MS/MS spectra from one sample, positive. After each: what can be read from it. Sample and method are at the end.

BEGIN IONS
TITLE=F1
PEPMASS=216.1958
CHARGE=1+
60.056 16
76.076 29 C3H10NO+
85.065 3 C5H9O+
102.091 3 C5H12NO+
116.107 55 C6H14NO+
123.117 2 C9H15+ (C3H11NO2 lost)
156.102 2
180.113 2
198.124 6
216.196 100 C12H26NO2+ (precursor)
END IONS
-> C12H26NO2+; most likely C12H25NO2 as [M+H]+. No structure assigned. RT = 28 s.
Candidates for C12H25NO2 [M+H]+, with the chance of each: 1-(2-methoxyethyl)-2,2,6,6-tetramethylpiperidin-4-ol, COCCN1C(C)(C)CC(O)CC1(C)C: 0.16; 1-(2-hydroxypropyl)-2,2,6,6-tetramethylpiperidin-4-ol, CC(O)CN1C(C)(C)CC(O)CC1(C)C: 0.08; 1-(3-hydroxypropyl)-2,2,6,6-tetramethylpiperidin-4-ol, CC1(C)CC(O)CC(C)(C)N1CCCO (in silico): 0.03; other: 0.73

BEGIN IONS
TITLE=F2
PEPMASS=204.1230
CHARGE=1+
60.081 17 C3H10N+
85.028 100 C4H5O2+
145.049 15 C6H9O4+ (C3H9N lost)
204.123 34 C9H18NO4+ (precursor)
END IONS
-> Composition C9H18NO4+; not identified further. Class: Carboxylic acids and derivatives. RT = 23 s

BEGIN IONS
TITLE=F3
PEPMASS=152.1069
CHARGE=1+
82.065 2 C5H8N+ (C4H6O lost)
94.065 1 C6H8N+ (C3H6O lost)
107.085 2 C8H11+ (CH3NO lost)
108.081 1 C7H10N+ (C2H4O lost)
110.035 1
110.060 1 C6H8NO+ (C3H6 lost)
110.096 1 C7H12N+ (C2H2O lost)
123.067 1
124.112 16 C8H14N+ (CO lost)
128.045 1
134.096 13 C9H12N+ (H2O lost)
135.030 1
137.083 3 C8H11NO+•
152.107 100 C9H14NO+ (precursor)
END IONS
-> Composition C9H14NO+; not identified further. RT = 25 s

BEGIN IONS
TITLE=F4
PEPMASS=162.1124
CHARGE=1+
60.056 2
60.081 21 C3H10N+
85.028 6 C4H5O2+ (C3H11NO lost)
102.091 7 C5H12NO+ (C2H4O2 lost)
103.039 29 C4H7O3+ (C3H9N lost)
156.975 5
162.112 100 C7H16NO3+ (precursor)
END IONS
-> Composition C7H16NO3+; not identified further. RT = 20 s

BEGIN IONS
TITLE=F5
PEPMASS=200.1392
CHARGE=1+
60.056 30
82.065 7 C5H8N+
95.085 8 C7H11+
114.091 7 C6H12NO+ (C3H6N2O lost)
122.096 5 C8H12N+ (CH6N2O2 lost)
123.080 6 C8H11O+ (CH7N3O lost)
140.107 39 C8H14NO+ (CH4N2O lost)
141.091 6 C8H13O2+ (CH5N3 lost)
158.118 13 C8H16NO2+ (CH2N2 lost)
164.119 10 C9H14N3+ (2 H2O lost)
165.103 6 C9H13N2O+ (H2O + NH3 lost)
176.974 7
182.129 47 C9H16N3O+ (H2O lost)
200.139 100 C9H18N3O2+ (precursor)
END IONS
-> Composition C9H18N3O2+; not identified further. RT = 29 s

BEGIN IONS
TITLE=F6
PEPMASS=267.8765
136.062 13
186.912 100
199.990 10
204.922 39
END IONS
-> Unknown. RT = 18 s

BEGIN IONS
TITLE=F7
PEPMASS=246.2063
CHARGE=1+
59.050 1 C3H7O+
62.060 8 C2H8NO+
73.029 9 C3H5O2+
84.081 2 C5H10N+
85.065 3 C5H9O+
102.091 34 C5H12NO+
106.086 14 C4H12NO2+
123.117 4 C9H15+
129.091 2 C7H13O2+
146.117 25 C7H16NO2+
246.206 100 C13H28NO3+ (precursor)
END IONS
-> Composition C13H28NO3+; not identified further. RT = 24 s

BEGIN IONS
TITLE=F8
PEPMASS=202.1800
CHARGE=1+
62.060 19 C2H8NO+
85.065 3 C5H9O+
102.091 53 C5H12NO+
123.117 3 C9H15+ (C2H9NO2 lost)
146.117 2 C7H16NO2+ (C4H8 lost)
202.180 100 C11H24NO2+ (precursor)
END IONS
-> Putatively 4-Hydroxy-1-(2-hydroxyethyl)-2,2,6,6-tetramethylpiperidine (C11H23NO2, [M+H]+): CC1(C)CC(O)CC(C)(C)N1CCO. RT = 16 s

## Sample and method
Source given for the study: environmental samples
Instrument: Q Exactive
Method: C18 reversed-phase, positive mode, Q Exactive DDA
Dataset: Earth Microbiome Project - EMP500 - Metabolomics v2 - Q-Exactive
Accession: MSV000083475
